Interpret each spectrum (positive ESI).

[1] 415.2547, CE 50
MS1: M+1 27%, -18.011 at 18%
strong (>30%): 70.0650 [C4H8N+] 72.0806 [C4H10N+]
medium (5-30%): 74.0600 [C3H8NO+] 169.1342 [C9H17N2O+] 171.1129 [C8H15N2O2+] 197.1291 [C10H17N2O2+] 199.1086
weak (<5%): 56.0495 127.0870 217.1545 217.8031 265.9574
-> Ion C19H35N4O6+, likely [M+H]+ of C19H34N4O6; structure open. (p = 1.00). RT = 174 s.
Structure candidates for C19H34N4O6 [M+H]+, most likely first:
- CC(C)C(NC(=O)C(NC(=O)C1CCCN1C(=O)C(N)C(C)O)C(C)C)C(=O)O (in silico): 0.21
- not listed: 0.79

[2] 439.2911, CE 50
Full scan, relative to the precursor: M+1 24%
strong (>30%): 70.0651 [C4H8N+]
medium (5-30%): 86.0964 [C5H12N+] 98.0601 [C5H8NO+] 183.1492 [C10H19N2O+] 229.1548 [C11H21N2O3+] 326.2073 [C16H28N3O4+ loss of C6H11NO]
weak (<5%): 126.0547 211.1439
-> Ion C22H39N4O5+, likely [M+H]+ of C22H38N4O5; structure open. (p = 1.00). RT = 173 s.
Structure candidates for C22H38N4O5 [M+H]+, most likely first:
- CC(C)CC(N)C(=O)N1CCCC1C(=O)N1CCCC1C(=O)NC(CC(C)C)C(=O)O: 0.04
- CCC(C)C(NC(=O)C1CCCN1C(=O)C1CCCN1C(=O)C(N)CC(C)C)C(=O)O (in silico): 0.04
- CCC(C)C(N)C(=O)N1CCCC1C(=O)N1CCCC1C(=O)NC(C(=O)O)C(C)CC (in silico): 0.03
- CCC(C)C(N)C(=O)N1CCCC1C(=O)N1CCCC1C(=O)NC(CC(C)C)C(=O)O (in silico): 0.03
- not listed: 0.86

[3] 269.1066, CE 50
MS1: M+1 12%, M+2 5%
strong (>30%): 110.0712 [C5H8N3+ loss of C6H9NO2S] 148.0868 [C8H10N3+ loss of C3H7NO2S] 221.1030 [C10H13N4O2+ loss of CH4S] 269.1065 [precursor]
medium (5-30%): 56.0494 [C3H6N+] 61.0105 [C2H5S+] 81.0446 [C4H5N2+ loss of C7H12N2O2S] 82.0524 83.0603 [C4H7N2+ loss of C7H10N2O2S] 95.0603 [C5H7N2+ loss of C6H10N2O2S] 104.0528 [C4H10NS+ loss of C7H7N3O2] 120.0554 [C6H6N3+ loss of C5H11NO2S] 165.0770 [C7H9N4O+ loss of C4H8OS] 166.0608 [C7H8N3O2+ loss of C4H9NS] 176.0818 [C9H10N3O+ loss of C2H7NOS] 193.1081 [C9H13N4O+ loss of C2H4OS] 196.0903 [C9H14N3S+ loss of C2H3NO2] 241.1121 [C10H17N4OS+ loss of CO]
-> Ion C11H17N4O2S+, likely [M+H]+ of C11H16N4O2S; structure open. Likely class: Carboxylic acids and derivatives. (p = 0.97). RT = 174 s.
Structure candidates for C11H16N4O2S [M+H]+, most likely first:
- CSCCC1NC(=O)C(Cc2cnc[nH]2)NC1=O (in silico): 0.17
- not listed: 0.83

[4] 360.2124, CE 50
strong (>30%): 70.0650 [C4H8N+]
medium (5-30%): 56.0494 [C3H6N+] 86.0963 [C5H12N+] 104.0528 153.1022 [C8H13N2O+] 201.1055
weak (<5%): 61.0105 72.0808 263.1398 [C14H19N2O3+ loss of C2H11NO3]
-> Ion C16H30N3O6+, likely [M+H]+ of C16H29N3O6; structure open. (p = 0.91). RT = 172 s

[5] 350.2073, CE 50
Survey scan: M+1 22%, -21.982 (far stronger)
strong (>30%): 120.0807 [C8H10N+]
medium (5-30%): 72.0807 [C4H10N+] 74.0600 [C3H8NO+] 86.0965 [C5H12N+] 173.1284 [C8H17N2O2+ loss of C10H11NO2] 191.1179 [C11H15N2O+ loss of C7H13NO3] 251.1358 350.2052 [precursor]
weak (<5%): 56.0495 84.0443 101.0706 128.1071 132.1024
-> Ion C18H28N3O4+, likely [M+H]+ of C18H27N3O4; structure open. (p = 0.99). RT = 174 s.
Structure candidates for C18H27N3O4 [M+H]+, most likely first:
- Ala-Phe-Leu, CC(C)CC(NC(=O)C(Cc1ccccc1)NC(=O)C(C)N)C(=O)O: 0.11
- Ala-Phe-Ile, CCC(C)C(NC(=O)C(Cc1ccccc1)NC(=O)C(C)N)C(=O)O: 0.06
- not listed: 0.83

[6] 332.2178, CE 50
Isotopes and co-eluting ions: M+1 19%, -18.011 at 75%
strong (>30%): 58.0650 [C3H8N+] 86.0963 [C5H12N+] 91.0541 [C7H7+]
medium (5-30%): 74.0601 [C3H8NO+] 101.0710 [C4H9N2O+] 173.1282 [C8H17N2O2+ loss of C7H13NO3] 187.1440 [C9H19N2O2+ loss of C6H11NO3] 240.2685
weak (<5%): 56.0492 60.0446 [C2H6NO+] 69.0696 [C5H9+] 72.0806 [C4H10N+]
-> Ion C15H30N3O5+, likely [M+H]+ of C15H29N3O5; structure open. (p = 0.97). RT = 174 s.
Structure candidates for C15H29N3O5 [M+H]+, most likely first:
- Ile-Thr-Val, CCC(C)C(N)C(=O)NC(C(=O)NC(C(=O)O)C(C)C)C(C)O: 0.50
- Leu-Thr-Val, CC(C)CC(N)C(=O)NC(C(=O)NC(C(=O)O)C(C)C)C(C)O: 0.08
- not listed: 0.42

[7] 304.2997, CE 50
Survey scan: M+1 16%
strong (>30%): 58.0651 [C3H8N+] 91.0542 [C7H7+] 304.2997 [precursor]
medium (5-30%): 212.2378 [C14H30N+ loss of C7H8] 245.1292
weak (<5%): 98.0601
-> [M]+ of C21H38N: Benzododecinium, CCCCCCCCCCCC[N+](C)(C)Cc1ccccc1, or an isomer much like it. (p = 0.98). RT = 174 s.
Structure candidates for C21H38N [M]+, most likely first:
- Benzododecinium, CCCCCCCCCCCC[N+](C)(C)Cc1ccccc1: 0.98
- not listed: 0.02

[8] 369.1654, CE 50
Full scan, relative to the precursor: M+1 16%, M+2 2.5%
strong (>30%): 70.0650 [C4H8N+] 97.0284 [C5H5O2+] 166.0862 [C9H12NO2+] 210.0760 [C10H12NO4+ loss of C7H13NO3]
medium (5-30%): 68.0494 [C4H6N+] 69.0334 [C4H5O+] 86.0964 [C5H12N+] 113.0232 [C5H5O3+] 120.0808 [C8H10N+] 122.0963 [C8H12N+] 148.0758 [C9H10NO+] 164.0703 [C9H10NO2+] 325.1757 [C16H25N2O5+ loss of CO2]
weak (<5%): 71.0492 [C4H7O+] 99.0443 138.0915 [C8H12NO+] 181.1336 [C10H17N2O+ loss of C7H8O6] 279.1711
-> Ion C17H25N2O7+, likely [M+H]+ of C17H24N2O7; structure open. (p = 0.94). RT = 173 s

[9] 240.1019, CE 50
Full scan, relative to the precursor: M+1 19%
strong (>30%): 240.1017 [precursor]
weak (<5%): 91.0545 [C7H7+ loss of C8H7NO2] 129.0690 [C10H9+ loss of C5H5NO2] 144.0557 157.0646 [C11H9O+ loss of C4H5NO] 167.0731 [C12H9N+•] 168.0808 [C12H10N+ loss of C3H4O2] 184.0776 194.0966 [C14H12N+ loss of CH2O2] 196.1119 [C14H14N+ loss of CO2] 212.0701 [C13H10NO2+ loss of C2H4] 212.1067 [C14H14NO+ loss of CO]
-> The ion is C15H14NO2+. (p = 0.99). RT = 173 s

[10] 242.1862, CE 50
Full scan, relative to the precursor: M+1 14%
strong (>30%): 84.0807 [C5H10N+ loss of C7H14N2O2] 86.0963 [C5H12N+ loss of C7H12N2O2] 141.1021 [C7H13N2O+ loss of C5H11NO] 225.1596 [C12H21N2O2+ loss of NH3]
medium (5-30%): 69.0698 [C5H9+ loss of C7H15N3O2] 85.0396 [C3H5N2O+ loss of C9H19NO] 96.0806 [C6H10N+ loss of C6H14N2O2] 112.0756 [C6H10NO+ loss of C6H14N2O] 113.0345 [C4H5N2O2+ loss of C8H19N] 113.1072 [C6H13N2+ loss of C6H11NO2] 129.1021 [C6H13N2O+ loss of C6H11NO] 152.1433 [C10H18N+ loss of C2H6N2O2] 197.1649 [C11H21N2O+ loss of CH3NO] 242.1863 [precursor]
weak (<5%): 67.0543 73.0398 [C2H5N2O+ loss of C10H19NO] 169.0972 [C8H13N2O2+ loss of C4H11N] 180.1382
-> Ion C12H24N3O2+, likely [M+H]+ of C12H23N3O2; structure open. (p = 0.74). RT = 174 s.
Structure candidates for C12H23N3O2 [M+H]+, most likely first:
- 3-(4-aminobutyl)-6-(2-methylpropyl)piperazine-2,5-dione, CC(C)CC1NC(=O)C(CCCCN)NC1=O: 0.34
- 3-(4-aminobutyl)-6-[(2S)-butan-2-yl]piperazine-2,5-dione, CCC(C)C1NC(=O)C(CCCCN)NC1=O (in silico): 0.12
- not listed: 0.54

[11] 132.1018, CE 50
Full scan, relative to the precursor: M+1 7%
strong (>30%): 86.0963 [C5H12N+ loss of CH2O2]
medium (5-30%): 44.0494 [C2H6N+ loss of C4H8O2] 57.0334 69.0697 [C5H9+ loss of CH5NO2]
weak (<5%): 41.0386 [C3H5+ loss of C3H9NO2] 43.0542 [C3H7+ loss of C3H7NO2] 56.0495 58.0287 58.0652 68.0495 86.0602 132.1016 [precursor]
-> Tentative: Leucine (C6H13NO2, [M+H]+), CC(C)CC(N)C(=O)O, or a close isomer. The isomer Norleucine (CCCCC(N)C(=O)O) fits about as well. RT = 174 s

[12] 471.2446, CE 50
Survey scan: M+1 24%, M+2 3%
strong (>30%): 72.0807 [C4H10N+] 86.0963 [C5H12N+]
medium (5-30%): 55.0541 [C4H7+] 70.0651 [C4H8N+] 84.0443 [C4H6NO+] 102.0550 [C4H8NO2+] 130.0494 [C5H8NO3+] 148.0604 [C5H10NO4+] 197.1286 [C10H17N2O2+]
weak (<5%): 69.0699 129.0661 247.1293 [C10H19N2O5+]
-> The ion is C21H35N4O8+. (p = 0.90). RT = 172 s

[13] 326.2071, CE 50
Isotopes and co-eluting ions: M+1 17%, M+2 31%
strong (>30%): 70.0651 [C4H8N+]
medium (5-30%): 183.1494 [C10H19N2O+ loss of C6H9NO3] 229.1548 [C11H21N2O3+ loss of C5H7NO]
weak (<5%): 72.0807 84.0444 86.0963 [C5H12N+] 97.0284 98.0601 116.0707 181.0975
-> The ion is C16H28N3O4+. (p = 1.00). RT = 175 s

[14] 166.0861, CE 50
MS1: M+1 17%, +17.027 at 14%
strong (>30%): 120.0807 [C8H10N+ loss of CH2O2]
medium (5-30%): 83.0603 103.0541 [C8H7+ loss of CH5NO2] 110.0712
weak (<5%): 79.0541 81.0443 93.0447 93.0699 95.0603 107.0494
-> The ion is C9H12NO2+. Possibly formed in the source. (p = 1.00). RT = 173 s

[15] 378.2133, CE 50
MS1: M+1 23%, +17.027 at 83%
strong (>30%): 82.0650 [C5H8N+] 110.0712 [C5H8N3+] 156.0770 [C6H10N3O2+] 195.1490 [C11H19N2O+ loss of C7H9N3O3]
medium (5-30%): 70.0651 [C4H8N+] 83.0604 [C4H7N2+] 127.0863 [C6H11N2O+] 139.0865 [C7H11N2O+] 167.1542 [C10H19N2+]
-> Best formula C18H27N5O4 as [M+H]+; not identified further. RT = 171 s

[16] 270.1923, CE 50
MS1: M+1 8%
strong (>30%): 98.0599 [C5H8NO+ loss of C7H16N4O] 183.1491 [C10H19N2O+ loss of C2H5N3O] 211.1440 [C11H19N2O2+ loss of CH5N3] 270.1922 [precursor]
medium (5-30%): 60.0555 70.0650 [C4H8N+] 86.0963 [C5H12N+ loss of C7H12N4O2] 110.0600 [C6H8NO+ loss of C6H16N4O] 110.0711 [C5H8N3+ loss of C7H16N2O2] 111.0755 113.1077 [C6H13N2+ loss of C6H11N3O2] 138.1275 [C9H16N+ loss of C3H8N4O2] 141.1019 [C7H13N2O+ loss of C5H11N3O] 166.1229 [C10H16NO+ loss of C2H8N4O] 253.1658 [C12H21N4O2+ loss of NH3]
weak (<5%): 85.0395 [C3H5N2O+ loss of C9H19N3O] 210.1606 222.1057
-> Ion C12H24N5O2+, likely [M+H]+ of C12H23N5O2; structure open. (p = 0.98). RT = 172 s.
Structure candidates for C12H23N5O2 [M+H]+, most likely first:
- cyclo(L-Leu-Arg), CC(C)CC1NC(=O)C(CCCNC(=N)N)NC1=O: 0.44
- CCC(C)C1NC(=O)C(CCCNC(=N)N)NC1=O (in silico): 0.07
- not listed: 0.49

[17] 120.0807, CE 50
strong (>30%): 103.0542 [C8H7+ loss of NH3] 120.0807 [precursor]
medium (5-30%): 56.0494 [C3H6N+ loss of C5H4] 74.0599 91.0544 [C7H7+ loss of CH3N] 93.0697 [C7H9+ loss of HCN]
weak (<5%): 42.0337 77.0385 [C6H5+ loss of C2H5N] 84.0442 95.0490 102.0551 105.0451
-> The ion is C8H10N+. (p = 1.00). RT = 172 s

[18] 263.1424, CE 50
strong (>30%): 70.0650 [C4H8N+ loss of C7H15NO3S]
medium (5-30%): 56.0494 [C3H6N+] 61.0106 [C2H5S+] 86.0963 [C5H12N+ loss of C6H11NO3S] 104.0528 [C4H10NS+ loss of C7H13NO3] 116.0706 [C5H10NO2+ loss of C6H13NOS] 120.0806 [C8H10N+ loss of C3H13NO3S]
weak (<5%): 69.0698
-> Ion C11H23N2O3S+, likely [M+H]+ of C11H22N2O3S; structure open. (p = 0.99). RT = 171 s.
Structure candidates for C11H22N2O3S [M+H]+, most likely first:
- methionylisoleucine, CCC(C)C(NC(=O)C(N)CCSC)C(=O)O: 0.42
- not listed: 0.58

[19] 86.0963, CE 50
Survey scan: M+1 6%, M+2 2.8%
strong (>30%): 44.0494 [C2H6N+ loss of C3H6] 69.0698 [C5H9+ loss of NH3] 86.0963 [precursor]
medium (5-30%): 41.0385 [C3H5+ loss of C2H7N] 42.0336 [C2H4N+ loss of C3H8] 43.0542 [C3H7+ loss of C2H5N] 57.0572
weak (<5%): 58.0651 [C3H8N+ loss of C2H4]
-> The ion is C5H12N+. Possibly formed in the source. (p = 1.00). RT = 172 s

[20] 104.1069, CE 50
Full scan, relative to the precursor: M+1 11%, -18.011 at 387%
strong (>30%): 104.1069 [precursor]
medium (5-30%): 45.0334 [C2H5O+ loss of C3H9N] 56.0494 60.0807 [C3H10N+ protonated trimethylamine] 61.0106
weak (<5%): 44.0493 [C2H6N+ loss of C3H8O] 58.0651 [C3H8N+ dimethyliminium] 59.0729
-> Level 2: Choline | C5H14NO | [M]+ | C[N+](C)(C)CCO. RT = 173 s

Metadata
Mass spectrometer: Thermo Orbitrap Exploris 240
Run type: pooled QC
Sample metadata: material: Bacterial cells
Study: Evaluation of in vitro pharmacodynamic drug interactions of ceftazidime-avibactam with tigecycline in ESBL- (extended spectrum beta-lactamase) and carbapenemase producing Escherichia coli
